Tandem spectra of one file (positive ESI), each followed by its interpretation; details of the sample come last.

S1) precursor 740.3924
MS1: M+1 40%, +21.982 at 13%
picco 127.0862: 10000 (C6H11N2O+), picco 155.0820: 5220, picco 183.1494: 4258 (C10H19N2O+), picco 238.1184: 3496 (C11H16N3O3+), picco 286.1769: 3115, picco 654.4546: 2236, picco 737.3909: 2217, picco 152.0618: 2179 (C7H7FN3+), picco 726.9781: 1976, picco 126.1254: 1973
Annotation: Best formula C41H50FN7O5 as [M+H]+; not identified further. RT = 467 s CE 50.

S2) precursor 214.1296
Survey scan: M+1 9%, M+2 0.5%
picco 155.0814: 10000 (C7H11N2O2+), picco 127.0865: 4207 (C6H11N2O+), picco 98.0599: 2820 (C5H8NO+), picco 214.1297: 2634 (C8H16N5O2+ (precursor)), picco 85.0395: 2554 (C3H5N2O+), picco 70.0650: 1289 (C4H8N+), picco 60.0555: 826, picco 113.0345: 725 (C4H5N2O2+), picco 197.1030: 684 (C8H13N4O2+), picco 71.0685: 318
picco 71.0488: 288, picco 154.0974: 253, picco 109.0760: 154, picco 172.1074: 129, picco 82.0648: 112, picco 84.0809: 107
Annotation: The ion is C8H16N5O2+. (p = 1.00). RT = 468 s CE 50.

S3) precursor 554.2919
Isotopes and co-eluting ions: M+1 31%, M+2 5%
picco 70.0650: 10000 (C4H8N+), picco 127.0864: 4443 (C6H11N2O+), picco 155.0814: 2278 (C7H11N2O2+), picco 244.1294: 1034, picco 141.1021: 641 (C7H13N2O+), picco 72.0807: 564 (C4H10N+), picco 236.1390: 542 (C12H18N3O2+), picco 301.1509: 518 (C12H21N4O5+), picco 226.1192: 479 (C10H16N3O3+), picco 169.1338: 362
picco 476.2860: 277, picco 282.9837: 276, picco 169.0977: 268, picco 375.3818: 251, picco 367.6932: 247, picco 344.8670: 240, picco 303.7292: 224
Annotation: Likely formula C24H39N7O8 ([M+H]+, ion C24H40N7O8+). (p = 0.94). RT = 469 s CE 50.
Structure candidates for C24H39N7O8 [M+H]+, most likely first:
- CC(NC(=O)C1CCCN1C(=O)CNC(=O)C(NC(=O)C1CCCN1C(=O)CN)C(C)C)C(=O)NCC(=O)O (in silico) (0.13)
- something else (0.87)

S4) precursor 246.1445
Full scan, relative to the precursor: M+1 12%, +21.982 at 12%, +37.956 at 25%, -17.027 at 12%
picco 72.0806: 10000 (C4H10N+), picco 129.1022: 5815 (C6H13N2O+), picco 86.0965: 5576 (C5H12N+), picco 87.0998: 2639, picco 84.0807: 2350 (C5H10N+), picco 192.8881: 1228
Annotation: Likely formula C10H19N3O4 ([M+H]+, ion C10H20N3O4+). Class: Carboxylic acids and derivatives. (p = 0.94). RT = 469 s CE 50.

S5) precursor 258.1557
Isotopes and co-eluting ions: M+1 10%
picco 199.1076: 10000 (C9H15N2O3+), picco 155.0814: 9927 (C7H11N2O2+), picco 98.0599: 7212 (C5H8NO+), picco 258.1560: 5127 (C10H20N5O3+ (precursor)), picco 125.0708: 3740 (C6H9N2O+), picco 214.1299: 3506 (C8H16N5O2+), picco 181.0969: 2839 (C9H13N2O2+), picco 71.0490: 2639 (C4H7O+), picco 127.0863: 2435 (C6H11N2O+), picco 70.0650: 1776 (C4H8N+)
picco 197.1031: 1754 (C8H13N4O2+), picco 153.1019: 1198 (C8H13N2O+), picco 241.1295: 1070 (C10H17N4O3+), picco 60.0555: 994, picco 85.0396: 820 (C3H5N2O+), picco 138.0911: 528 (C8H12NO+), picco 97.0759: 499 (C5H9N2+), picco 113.0708: 495 (C5H9N2O+), picco 137.0705: 493 (C7H9N2O+), picco 56.0494: 456 (C3H6N+)
picco 112.0758: 445 (C6H10NO+), picco 113.0348: 424 (C4H5N2O2+), picco 110.0597: 414 (C6H8NO+), picco 180.1124: 332, picco 171.1121: 323, picco 199.1315: 296, picco 198.1228: 294, picco 137.1072: 263, picco 82.0647: 252, picco 97.0390: 226
picco 111.0557: 211, picco 115.0858: 186, picco 112.0867: 179, picco 109.0756: 164, picco 158.8864: 157
Annotation: Likely formula C10H19N5O3 ([M+H]+, ion C10H20N5O3+). (p = 0.98). RT = 470 s CE 50.
Structure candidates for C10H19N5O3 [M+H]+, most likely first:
- CC(O)C1NC(=O)C(CCCNC(=N)N)NC1=O (in silico) (0.22)
- something else (0.78)

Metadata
Species: Escherichia coli
Instrument: Thermo Orbitrap Exploris 240
Material: culture supernatant
Treatment: untreated growth control
Time: 2 h
Strain: clinical isolate
Sample metadata: sample source: E coli bacteria medium supernatant; timepoint: 2h
Study: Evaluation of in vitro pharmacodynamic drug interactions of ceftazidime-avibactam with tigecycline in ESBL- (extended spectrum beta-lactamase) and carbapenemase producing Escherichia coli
